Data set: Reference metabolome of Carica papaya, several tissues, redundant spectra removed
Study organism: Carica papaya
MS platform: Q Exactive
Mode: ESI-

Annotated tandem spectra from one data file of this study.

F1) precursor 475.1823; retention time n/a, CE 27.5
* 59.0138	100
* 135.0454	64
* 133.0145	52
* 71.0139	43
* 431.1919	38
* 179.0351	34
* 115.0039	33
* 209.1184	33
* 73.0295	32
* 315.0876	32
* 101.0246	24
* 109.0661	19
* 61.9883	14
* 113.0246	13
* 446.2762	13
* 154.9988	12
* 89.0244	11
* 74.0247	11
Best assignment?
The ion is C21H31O12-. (p = 0.99).
Peak formulas, by exact mass: 59.0138 C2H3O2- | 71.0139 C3H3O2- | 73.0295 C3H5O2- | 89.0244 C3H5O3- | 101.0246 C4H5O3- | 109.0661 C7H9O- | 113.0246 C5H5O3- | 115.0039 C4H3O4- | 133.0145 C4H5O5- | 135.0454 C8H7O2- | 179.0351 C9H7O4- | 209.1184 C12H17O3- | 431.1919 C20H31O10- (CO2 lost)

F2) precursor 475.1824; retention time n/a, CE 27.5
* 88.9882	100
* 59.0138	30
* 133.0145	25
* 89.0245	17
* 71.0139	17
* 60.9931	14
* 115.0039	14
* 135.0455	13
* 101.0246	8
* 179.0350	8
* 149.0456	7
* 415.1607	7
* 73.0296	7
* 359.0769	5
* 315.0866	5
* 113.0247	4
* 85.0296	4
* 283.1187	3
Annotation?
The ion is C21H31O12-. (p = 0.99).
Peak formulas, by exact mass: 59.0138 C2H3O2- | 60.9931 CHO3- | 71.0139 C3H3O2- | 73.0296 C3H5O2- | 88.9882 C2HO4- | 89.0245 C3H5O3- | 101.0246 C4H5O3- | 113.0247 C5H5O3- | 115.0039 C4H3O4- | 133.0145 C4H5O5- | 135.0455 C8H7O2- | 149.0456 C5H9O5- | 179.0350 C9H7O4- | 359.0769 C18H15O8- (C3H16O4 lost) | 415.1607 C19H27O10- (C2H4O2 lost)

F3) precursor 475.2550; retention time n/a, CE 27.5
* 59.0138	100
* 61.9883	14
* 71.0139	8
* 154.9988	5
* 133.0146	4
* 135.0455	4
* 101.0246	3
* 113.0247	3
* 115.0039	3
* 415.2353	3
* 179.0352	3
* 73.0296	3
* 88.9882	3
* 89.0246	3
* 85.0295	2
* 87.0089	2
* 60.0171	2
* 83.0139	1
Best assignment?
The ion is C23H39O10-. (p = 0.99).
Peak formulas, by exact mass: 59.0138 C2H3O2- | 71.0139 C3H3O2- | 133.0146 C4H5O5- | 135.0455 C8H7O2-
